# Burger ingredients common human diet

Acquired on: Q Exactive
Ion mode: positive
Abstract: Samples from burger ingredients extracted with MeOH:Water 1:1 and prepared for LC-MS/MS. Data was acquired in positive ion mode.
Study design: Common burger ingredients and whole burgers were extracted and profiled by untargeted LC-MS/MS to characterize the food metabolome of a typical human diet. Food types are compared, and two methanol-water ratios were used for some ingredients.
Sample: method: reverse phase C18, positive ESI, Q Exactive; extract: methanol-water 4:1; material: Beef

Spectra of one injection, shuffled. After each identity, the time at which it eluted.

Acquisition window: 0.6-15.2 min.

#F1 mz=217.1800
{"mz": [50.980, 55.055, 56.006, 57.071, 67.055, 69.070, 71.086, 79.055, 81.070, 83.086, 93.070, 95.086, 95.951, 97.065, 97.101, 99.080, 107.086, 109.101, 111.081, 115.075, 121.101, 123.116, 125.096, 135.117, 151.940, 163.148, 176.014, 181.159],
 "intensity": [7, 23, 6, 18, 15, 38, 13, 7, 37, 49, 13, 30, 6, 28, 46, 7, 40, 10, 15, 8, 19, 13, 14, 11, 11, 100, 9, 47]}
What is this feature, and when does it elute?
Likely formula C12H24O3 ([M+H]+, ion C12H25O3+). Likely class: Fatty Acyls. Estimated probability 0.98. Elutes at 9.7 min.
Annotated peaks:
55.055: C4H7+
57.071: C4H9+
67.055: C5H7+
69.070: C5H9+
71.086: C5H11+
79.055: C6H7+
81.070: C6H9+
83.086: C6H11+
93.070: C7H9+
95.086: C7H11+
97.065: C6H9O+
97.101: C7H13+
99.080: C6H11O+
107.086: C8H11+
109.101: C8H13+
111.081: C7H11O+
115.075: C6H11O2+
121.101: C9H13+ loss of C3H12O3
123.116: C9H15+ loss of C3H10O3
135.117: C10H15+ loss of C2H10O3
163.148: C12H19+ loss of 3 H2O
181.159: C12H21O+ loss of 2 H2O

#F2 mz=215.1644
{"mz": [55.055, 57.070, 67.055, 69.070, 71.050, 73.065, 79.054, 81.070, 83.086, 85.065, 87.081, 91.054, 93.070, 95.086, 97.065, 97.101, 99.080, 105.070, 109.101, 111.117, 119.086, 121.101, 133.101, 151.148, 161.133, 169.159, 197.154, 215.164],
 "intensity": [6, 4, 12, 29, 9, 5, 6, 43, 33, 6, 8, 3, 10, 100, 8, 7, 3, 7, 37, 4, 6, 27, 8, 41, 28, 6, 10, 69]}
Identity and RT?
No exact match. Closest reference: Dodecanedioic acid, O=C(O)CCCCCCCCCCC(=O)O ([M+H-H2O]+ 213.1485), shifted by +2.0157 (+H2). That gives C12H23O3+. Probably two more hydrogens (a reduced form); the site is not known. Treat the relationship as a lead only. Elutes at 8.7 min.
Annotated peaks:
55.055: C4H7+
57.070: C4H9+
67.055: C5H7+
69.070: C5H9+
71.050: C4H7O+
73.065: C4H9O+
79.054: C6H7+
81.070: C6H9+
83.086: C6H11+
85.065: C5H9O+
87.081: C5H11O+
91.054: C7H7+
93.070: C7H9+
95.086: C7H11+
97.065: C6H9O+
97.101: C7H13+
99.080: C6H11O+
105.070: C8H9+
109.101: C8H13+
111.117: C8H15+
119.086: C9H11+ loss of C3H12O3
121.101: C9H13+ loss of C3H10O3
133.101: C10H13+ loss of C2H10O3
151.148: C11H19+ loss of CH2O2 + H2O
161.133: C12H17+ loss of 3 H2O
169.159: C11H21O+ loss of CH2O2
215.164: C12H23O3+ (precursor)

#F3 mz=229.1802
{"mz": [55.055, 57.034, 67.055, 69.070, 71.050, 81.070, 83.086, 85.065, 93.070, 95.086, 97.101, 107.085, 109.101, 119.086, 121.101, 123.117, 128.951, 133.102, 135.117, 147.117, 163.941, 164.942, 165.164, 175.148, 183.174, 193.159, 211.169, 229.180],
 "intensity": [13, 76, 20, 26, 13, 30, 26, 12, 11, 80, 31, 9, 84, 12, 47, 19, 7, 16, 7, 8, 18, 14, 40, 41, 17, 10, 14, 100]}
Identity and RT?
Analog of FA 18:2;O; mass difference -68.0626, -C5H8. Formula C13H24O3, [M+H]+. The link is tentative. Elutes at 9.7 min.
Annotated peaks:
55.055: C4H7+
57.034: C3H5O+
67.055: C5H7+
69.070: C5H9+
71.050: C4H7O+
81.070: C6H9+
83.086: C6H11+
85.065: C5H9O+
93.070: C7H9+
95.086: C7H11+
97.101: C7H13+
107.085: C8H11+
109.101: C8H13+
119.086: C9H11+
121.101: C9H13+
123.117: C9H15+
133.102: C10H13+ loss of C3H12O3
135.117: C10H15+ loss of C3H10O3
147.117: C11H15+ loss of C2H10O3
175.148: C13H19+ loss of 3 H2O
193.159: C13H21O+ loss of 2 H2O
211.169: C13H23O2+ loss of H2O
229.180: C13H25O3+ (precursor)

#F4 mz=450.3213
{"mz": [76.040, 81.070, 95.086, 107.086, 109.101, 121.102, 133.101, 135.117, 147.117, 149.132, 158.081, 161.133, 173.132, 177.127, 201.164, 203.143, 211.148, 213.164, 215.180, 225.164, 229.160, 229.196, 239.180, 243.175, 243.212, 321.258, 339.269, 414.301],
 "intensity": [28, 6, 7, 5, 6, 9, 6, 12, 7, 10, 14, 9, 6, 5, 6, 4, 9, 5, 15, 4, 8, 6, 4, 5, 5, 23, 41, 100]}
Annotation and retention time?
Putatively Glycoursodeoxycholic acid (C26H43NO5, [M+H]+): C1C(O)C2C(CCC3(C)C(C(C)CCC(=O)NCC(=O)O)CCC23)C2(C)CCC(O)CC12 Could also be glycodeoxycholic acid (CC(CCC(=O)NCC(=O)O)C1CCC2C3CCC4CC(O)CCC4(C)C3CC(O)C12C). (Lipids and lipid-like molecules > Steroids and steroid derivatives). Elutes at 9.8 min.
Annotated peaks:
76.040: C2H6NO2+
81.070: C6H9+
95.086: C7H11+
107.086: C8H11+
109.101: C8H13+
121.102: C9H13+
133.101: C10H13+
135.117: C10H15+
147.117: C11H15+
149.132: C11H17+
158.081: C7H12NO3+
161.133: C12H17+
173.132: C13H17+
177.127: C12H17O+
201.164: C15H21+
211.148: C16H19+
213.164: C16H21+
215.180: C16H23+
229.160: C16H21O+
229.196: C17H25+
239.180: C18H23+
243.212: C18H27+
321.258: C24H33+
339.269: C24H35O+
414.301: C26H40NO3+ loss of 2 H2O

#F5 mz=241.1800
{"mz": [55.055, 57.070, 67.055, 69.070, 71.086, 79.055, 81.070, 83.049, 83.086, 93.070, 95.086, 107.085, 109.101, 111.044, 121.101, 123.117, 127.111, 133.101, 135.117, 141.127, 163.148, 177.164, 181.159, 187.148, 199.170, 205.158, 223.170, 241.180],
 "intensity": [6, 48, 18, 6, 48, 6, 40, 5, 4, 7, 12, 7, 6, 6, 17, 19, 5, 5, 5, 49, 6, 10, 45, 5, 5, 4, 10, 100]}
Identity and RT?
The ion is C14H25O3+. Estimated probability 1.00. Elutes at 9.6 min.
Annotated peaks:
55.055: C4H7+
57.070: C4H9+
67.055: C5H7+
69.070: C5H9+
71.086: C5H11+
79.055: C6H7+
81.070: C6H9+
83.049: C5H7O+
83.086: C6H11+
93.070: C7H9+
95.086: C7H11+
107.085: C8H11+
109.101: C8H13+
111.044: C6H7O2+
121.101: C9H13+
123.117: C9H15+
127.111: C8H15O+
135.117: C10H15+
141.127: C9H17O+
163.148: C12H19+ loss of C2H6O3
177.164: C13H21+ loss of CH2O2 + H2O
181.159: C12H21O+ loss of C2H4O2
187.148: C14H19+ loss of 3 H2O
199.170: C12H23O2+ loss of C2H2O
205.158: C14H21O+ loss of 2 H2O
223.170: C14H23O2+ loss of H2O
241.180: C14H25O3+ (precursor)
Candidates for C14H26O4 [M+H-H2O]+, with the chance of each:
CCCCCCCCC(=O)CCC(O)CC(=O)O (in silico) 9%
6-hydroxy-4-oxotetradecanoic acid, CCCCCCCCC(O)CC(=O)CCC(=O)O 4%
not listed 87%

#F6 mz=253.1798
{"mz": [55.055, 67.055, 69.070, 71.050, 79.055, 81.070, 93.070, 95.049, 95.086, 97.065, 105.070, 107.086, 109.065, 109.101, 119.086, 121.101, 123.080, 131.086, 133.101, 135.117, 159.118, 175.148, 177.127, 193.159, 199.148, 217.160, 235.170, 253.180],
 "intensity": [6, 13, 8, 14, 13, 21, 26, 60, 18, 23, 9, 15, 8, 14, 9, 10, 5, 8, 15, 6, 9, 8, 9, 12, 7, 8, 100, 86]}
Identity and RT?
Likely formula C15H24O3 ([M+H]+, ion C15H25O3+). Estimated probability 0.76. Elutes at 8.9 min.
Annotated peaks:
55.055: C4H7+
67.055: C5H7+
69.070: C5H9+
71.050: C4H7O+
79.055: C6H7+
81.070: C6H9+
93.070: C7H9+
95.049: C6H7O+
95.086: C7H11+
97.065: C6H9O+
105.070: C8H9+
107.086: C8H11+
109.065: C7H9O+
109.101: C8H13+
119.086: C9H11+
121.101: C9H13+
123.080: C8H11O+
131.086: C10H11+
133.101: C10H13+
135.117: C10H15+
159.118: C12H15+ loss of C3H10O3
175.148: C13H19+ loss of C2H6O3
177.127: C12H17O+ loss of C3H8O2
193.159: C13H21O+ loss of C2H4O2
199.148: C15H19+ loss of 3 H2O
217.160: C15H21O+ loss of 2 H2O
235.170: C15H23O2+ loss of H2O
253.180: C15H25O3+ (precursor)

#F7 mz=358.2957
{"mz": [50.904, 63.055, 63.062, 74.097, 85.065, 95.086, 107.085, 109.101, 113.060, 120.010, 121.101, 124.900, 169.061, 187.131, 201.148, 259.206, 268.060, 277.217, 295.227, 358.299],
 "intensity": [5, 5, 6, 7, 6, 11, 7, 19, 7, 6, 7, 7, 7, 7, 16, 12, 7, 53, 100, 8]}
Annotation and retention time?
The ion is C20H40NO4+. Likely class: Fatty Acyls. Estimated probability 0.93. Elutes at 8.6 min.
Annotated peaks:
85.065: C5H9O+
95.086: C7H11+
107.085: C8H11+
109.101: C8H13+
113.060: C6H9O2+
121.101: C9H13+
201.148: C11H21O3+
259.206: C18H27O+ loss of C2H13NO3
277.217: C18H29O2+ loss of C2H11NO2
295.227: C18H31O3+ loss of C2H9NO
358.299: C20H40NO4+ (precursor)

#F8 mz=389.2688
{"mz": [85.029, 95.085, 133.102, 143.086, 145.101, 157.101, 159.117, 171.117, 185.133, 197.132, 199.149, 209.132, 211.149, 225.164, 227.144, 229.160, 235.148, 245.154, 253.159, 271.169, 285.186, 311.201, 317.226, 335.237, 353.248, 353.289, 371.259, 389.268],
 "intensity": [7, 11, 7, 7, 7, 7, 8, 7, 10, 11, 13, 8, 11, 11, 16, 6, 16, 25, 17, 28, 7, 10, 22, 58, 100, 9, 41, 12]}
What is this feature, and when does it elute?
The ion is C24H37O4+. Likely class: Steroids and steroid derivatives. Estimated probability 1.00. Elutes at 8.7 min.
Annotated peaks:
85.029: C4H5O2+
95.085: C7H11+
133.102: C10H13+
143.086: C11H11+
145.101: C11H13+
157.101: C12H13+
159.117: C12H15+
171.117: C13H15+
185.133: C14H17+
197.132: C15H17+
199.149: C15H19+
209.132: C16H17+
211.149: C16H19+
225.164: C17H21+
229.160: C16H21O+
245.154: C16H21O2+
271.169: C18H23O2+
285.186: C19H25O2+
311.201: C21H27O2+ loss of C3H10O2
317.226: C24H29+ loss of H8O4
335.237: C24H31O+ loss of 3 H2O
353.248: C24H33O2+ loss of 2 H2O
371.259: C24H35O3+ loss of H2O
389.268: C24H37O4+ (precursor)

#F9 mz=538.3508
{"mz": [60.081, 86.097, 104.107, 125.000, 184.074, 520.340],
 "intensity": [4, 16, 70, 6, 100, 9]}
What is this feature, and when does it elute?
[M+H]+ of LPC 18:1;O, C26H52NO8P. Estimated probability 0.91. Elutes at 9.7 min.
Annotated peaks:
60.081: C3H10N+
86.097: C5H12N+
104.107: C5H14NO+
125.000: C2H6O4P+
184.074: C5H15NO4P+
520.340: C26H51NO7P+ loss of H2O

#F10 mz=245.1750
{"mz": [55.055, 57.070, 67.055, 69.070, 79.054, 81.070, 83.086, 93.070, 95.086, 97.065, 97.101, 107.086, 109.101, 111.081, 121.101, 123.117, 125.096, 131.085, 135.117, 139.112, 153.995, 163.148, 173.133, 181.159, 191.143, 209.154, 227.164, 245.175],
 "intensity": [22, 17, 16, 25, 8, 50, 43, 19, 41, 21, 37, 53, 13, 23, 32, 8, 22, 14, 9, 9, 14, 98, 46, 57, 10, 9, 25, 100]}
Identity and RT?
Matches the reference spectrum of Brassylic acid. Formula C13H24O4, ion [M+H]+, structure O=C(O)CCCCCCCCCCCC(=O)O. In shorthand, FA 13:1;O2. The spectrum does not place double bonds or branches. Compound class: Lipids and lipid-like molecules / Fatty Acyls. Elutes at 9.2 min.
Annotated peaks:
55.055: C4H7+
57.070: C4H9+
67.055: C5H7+
69.070: C5H9+
79.054: C6H7+
81.070: C6H9+
83.086: C6H11+
93.070: C7H9+
95.086: C7H11+
97.065: C6H9O+
97.101: C7H13+
107.086: C8H11+
109.101: C8H13+
111.081: C7H11O+
121.101: C9H13+
123.117: C9H15+
125.096: C8H13O+
131.085: C10H11+
135.117: C10H15+
139.112: C9H15O+
163.148: C12H19+ loss of CH6O4
173.133: C13H17+ loss of H8O4
181.159: C12H21O+ loss of CH2O2 + H2O
191.143: C13H19O+ loss of 3 H2O
209.154: C13H21O2+ loss of 2 H2O
227.164: C13H23O3+ loss of H2O
245.175: C13H25O4+ (precursor)

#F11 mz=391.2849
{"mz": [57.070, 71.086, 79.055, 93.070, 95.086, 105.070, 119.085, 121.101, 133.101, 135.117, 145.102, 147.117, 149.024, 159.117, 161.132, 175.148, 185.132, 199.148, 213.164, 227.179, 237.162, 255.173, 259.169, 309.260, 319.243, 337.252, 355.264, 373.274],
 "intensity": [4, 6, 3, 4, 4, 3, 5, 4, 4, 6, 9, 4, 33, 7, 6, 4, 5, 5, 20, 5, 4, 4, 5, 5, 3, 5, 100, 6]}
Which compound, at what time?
The ion is C24H39O4+. Likely class: Steroids and steroid derivatives. Estimated probability 1.00. Elutes at 9.4 min.
Annotated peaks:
71.086: C5H11+
119.085: C9H11+
135.117: C10H15+
145.102: C11H13+
147.117: C11H15+
149.024: C8H5O3+
159.117: C12H15+
161.132: C12H17+
185.132: C14H17+
199.148: C15H19+
213.164: C16H21+
227.179: C17H23+
259.169: C17H23O2+
355.264: C24H35O2+ loss of 2 H2O
373.274: C24H37O3+ loss of H2O

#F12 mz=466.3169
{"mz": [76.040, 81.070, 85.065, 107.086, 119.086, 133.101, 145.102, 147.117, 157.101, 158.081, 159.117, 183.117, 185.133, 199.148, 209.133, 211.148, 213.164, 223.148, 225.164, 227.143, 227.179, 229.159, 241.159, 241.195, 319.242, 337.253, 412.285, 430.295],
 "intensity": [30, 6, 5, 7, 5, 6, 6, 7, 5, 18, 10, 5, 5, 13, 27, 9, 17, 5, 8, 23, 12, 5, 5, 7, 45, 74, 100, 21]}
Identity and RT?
Neutral formula C26H43NO6 ([M+H]+); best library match glycocholic acid, SMILES CC(CCC(=O)NCC(=O)O)C1CCC2C3C(O)CC4CC(O)CCC4(C)C3CC(O)C12C. Regioisomers cannot be ruled out by MS2. (Lipids and lipid-like molecules > Steroids and steroid derivatives). Elutes at 8.5 min.
Annotated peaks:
76.040: C2H6NO2+
81.070: C6H9+
85.065: C5H9O+
107.086: C8H11+
119.086: C9H11+
133.101: C10H13+
145.102: C11H13+
147.117: C11H15+
157.101: C12H13+
158.081: C7H12NO3+ from *C(C)CCC(=O)NCC(=O)O
159.117: C12H15+
183.117: C14H15+
185.133: C14H17+
199.148: C15H19+
209.133: C16H17+
211.148: C16H19+
213.164: C16H21+
223.148: C17H19+
225.164: C17H21+
227.143: C16H19O+
227.179: C17H23+
229.159: C16H21O+
241.195: C18H25+
319.242: C24H31+
337.253: C24H33O+
412.285: C26H38NO3+ loss of 3 H2O
430.295: C26H40NO4+ loss of 2 H2O

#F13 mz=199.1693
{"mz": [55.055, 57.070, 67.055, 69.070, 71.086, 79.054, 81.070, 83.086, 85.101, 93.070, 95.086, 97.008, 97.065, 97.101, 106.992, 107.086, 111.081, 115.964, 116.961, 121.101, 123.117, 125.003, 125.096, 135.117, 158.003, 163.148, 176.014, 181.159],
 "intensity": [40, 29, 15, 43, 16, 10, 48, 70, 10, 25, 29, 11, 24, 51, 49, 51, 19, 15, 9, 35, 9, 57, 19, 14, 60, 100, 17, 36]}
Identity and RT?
The ion is C12H23O2+. Estimated probability 1.00. Elutes at 9.3 min.
Annotated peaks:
55.055: C4H7+
57.070: C4H9+
67.055: C5H7+
69.070: C5H9+
71.086: C5H11+
79.054: C6H7+
81.070: C6H9+
83.086: C6H11+
85.101: C6H13+
93.070: C7H9+
95.086: C7H11+
97.065: C6H9O+
97.101: C7H13+
107.086: C8H11+ loss of C4H12O2
111.081: C7H11O+ loss of C5H12O
121.101: C9H13+ loss of C3H10O2
123.117: C9H15+ loss of C3H8O2
125.096: C8H13O+ loss of C4H10O
135.117: C10H15+ loss of C2H8O2
163.148: C12H19+ loss of 2 H2O
181.159: C12H21O+ loss of H2O

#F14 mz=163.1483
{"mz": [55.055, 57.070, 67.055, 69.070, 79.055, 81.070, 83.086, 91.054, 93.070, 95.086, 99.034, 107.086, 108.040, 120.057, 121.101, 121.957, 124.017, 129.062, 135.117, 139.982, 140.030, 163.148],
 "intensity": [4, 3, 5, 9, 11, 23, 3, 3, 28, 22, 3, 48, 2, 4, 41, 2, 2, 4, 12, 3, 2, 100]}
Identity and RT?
The ion is C12H19+. Estimated probability 0.99. Elutes at 9.3 min.
Annotated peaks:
55.055: C4H7+
57.070: C4H9+
67.055: C5H7+ loss of C7H12
69.070: C5H9+ loss of C7H10
79.055: C6H7+ loss of C6H12
81.070: C6H9+ loss of C6H10
83.086: C6H11+ loss of C6H8
91.054: C7H7+ loss of C5H12
93.070: C7H9+ loss of C5H10
95.086: C7H11+ loss of C5H8
107.086: C8H11+ loss of C4H8
121.101: C9H13+ loss of C3H6
135.117: C10H15+ loss of C2H4
163.148: C12H19+ (precursor)

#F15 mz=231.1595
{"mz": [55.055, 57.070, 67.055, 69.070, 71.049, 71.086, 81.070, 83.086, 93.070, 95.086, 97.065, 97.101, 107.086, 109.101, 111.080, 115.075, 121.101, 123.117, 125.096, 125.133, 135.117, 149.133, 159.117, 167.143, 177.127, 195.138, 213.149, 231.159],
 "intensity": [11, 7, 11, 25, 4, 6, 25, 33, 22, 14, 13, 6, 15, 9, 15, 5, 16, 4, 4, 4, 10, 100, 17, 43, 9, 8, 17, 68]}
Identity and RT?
Likely formula C12H22O4 ([M+H]+, ion C12H23O4+). Likely class: Fatty Acyls. Estimated probability 0.97. Elutes at 8.5 min.
Annotated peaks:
55.055: C4H7+
57.070: C4H9+
67.055: C5H7+
69.070: C5H9+
71.049: C4H7O+
71.086: C5H11+
81.070: C6H9+
83.086: C6H11+
93.070: C7H9+
95.086: C7H11+
97.065: C6H9O+
97.101: C7H13+
107.086: C8H11+
109.101: C8H13+
111.080: C7H11O+
115.075: C6H11O2+
121.101: C9H13+
125.096: C8H13O+
135.117: C10H15+ loss of C2H8O4
149.133: C11H17+ loss of CH6O4
159.117: C12H15+ loss of H8O4
167.143: C11H19O+ loss of CH2O2 + H2O
177.127: C12H17O+ loss of 3 H2O
195.138: C12H19O2+ loss of 2 H2O
213.149: C12H21O3+ loss of H2O
231.159: C12H23O4+ (precursor)
Candidates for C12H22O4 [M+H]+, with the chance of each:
Dodecanedioic acid, O=C(O)CCCCCCCCCCC(=O)O 39%
not listed 61%

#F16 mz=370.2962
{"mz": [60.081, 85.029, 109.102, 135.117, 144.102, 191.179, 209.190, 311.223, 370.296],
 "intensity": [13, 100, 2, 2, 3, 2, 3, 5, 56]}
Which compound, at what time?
[M+H]+ of CAR 14:1, C21H39NO4 (rule-based lipid annotation). The chain is known only by its carbons and double bonds. Elutes at 9.2 min.
Annotated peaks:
60.081: C3H10N+
85.029: C4H5O2+
311.223: C18H31O4+ loss of C3H9N
370.296: C21H40NO4+ (precursor)

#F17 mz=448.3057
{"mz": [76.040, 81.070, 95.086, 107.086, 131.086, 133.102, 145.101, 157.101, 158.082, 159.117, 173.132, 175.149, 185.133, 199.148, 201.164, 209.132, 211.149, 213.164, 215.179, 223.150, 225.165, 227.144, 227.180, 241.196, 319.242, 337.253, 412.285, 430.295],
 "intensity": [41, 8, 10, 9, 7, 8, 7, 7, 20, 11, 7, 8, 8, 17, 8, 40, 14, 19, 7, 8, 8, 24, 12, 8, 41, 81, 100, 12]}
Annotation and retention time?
Level 2: glycocholic acid | C26H43NO6 | [M+H-H2O]+ | CC(CCC(=O)NCC(=O)O)C1CCC2C3C(O)CC4CC(O)CCC4(C)C3CC(O)C12C. (Lipids and lipid-like molecules / Steroids and steroid derivatives). Elutes at 8.5 min.
Annotated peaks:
76.040: C2H6NO2+
81.070: C6H9+
95.086: C7H11+
107.086: C8H11+
131.086: C10H11+
133.102: C10H13+
145.101: C11H13+
157.101: C12H13+
158.082: C7H12NO3+ from *C(C)CCC(=O)NCC(=O)O
159.117: C12H15+
173.132: C13H17+
185.133: C14H17+
199.148: C15H19+
201.164: C15H21+
209.132: C16H17+
211.149: C16H19+
213.164: C16H21+
225.165: C17H21+
227.144: C16H19O+
227.180: C17H23+
241.196: C18H25+
319.242: C24H31+
337.253: C24H33O+
412.285: C26H38NO3+ loss of 2 H2O
430.295: C26H40NO4+ loss of H2O

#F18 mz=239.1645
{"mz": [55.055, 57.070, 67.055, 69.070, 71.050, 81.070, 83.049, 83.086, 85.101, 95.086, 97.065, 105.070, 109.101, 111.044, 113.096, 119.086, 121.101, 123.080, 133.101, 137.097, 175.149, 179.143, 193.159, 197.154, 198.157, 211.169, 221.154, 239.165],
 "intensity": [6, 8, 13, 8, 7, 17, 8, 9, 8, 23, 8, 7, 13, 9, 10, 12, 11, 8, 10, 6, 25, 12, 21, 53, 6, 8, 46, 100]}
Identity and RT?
The ion is C14H23O3+. Estimated probability 1.00. Elutes at 9.2 min.
Annotated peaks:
55.055: C4H7+
57.070: C4H9+
67.055: C5H7+
69.070: C5H9+
71.050: C4H7O+
81.070: C6H9+
83.049: C5H7O+
83.086: C6H11+
85.101: C6H13+
95.086: C7H11+
97.065: C6H9O+
105.070: C8H9+
109.101: C8H13+
111.044: C6H7O2+
113.096: C7H13O+
119.086: C9H11+
121.101: C9H13+
123.080: C8H11O+
133.101: C10H13+
137.097: C9H13O+
175.149: C13H19+ loss of CH2O2 + H2O
179.143: C12H19O+ loss of C2H4O2
193.159: C13H21O+ loss of CH2O2
197.154: C12H21O2+ loss of C2H2O
211.169: C13H23O2+ loss of CO
221.154: C14H21O2+ loss of H2O
239.165: C14H23O3+ (precursor)

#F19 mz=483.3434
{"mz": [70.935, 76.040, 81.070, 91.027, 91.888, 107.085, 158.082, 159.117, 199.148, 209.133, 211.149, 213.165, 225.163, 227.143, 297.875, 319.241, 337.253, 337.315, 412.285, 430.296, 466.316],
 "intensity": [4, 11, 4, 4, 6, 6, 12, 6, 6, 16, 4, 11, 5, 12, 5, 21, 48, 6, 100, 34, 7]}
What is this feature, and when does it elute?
[M+NH4]+ of C26H43NO6. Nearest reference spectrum glycocholic acid, CC(CCC(=O)NCC(=O)O)C1CCC2C3C(O)CC4CC(O)CCC4(C)C3CC(O)C12C; the fit is partial, so an isomer is as likely. Compound class: Steroids and steroid derivatives. Elutes at 8.5 min.
Annotated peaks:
76.040: C2H6NO2+
158.082: C7H12NO3+
209.133: C16H17+
213.165: C16H21+
227.143: C16H19O+
319.241: C24H31+
337.253: C24H33O+
412.285: C26H38NO3+ loss of H9NO3
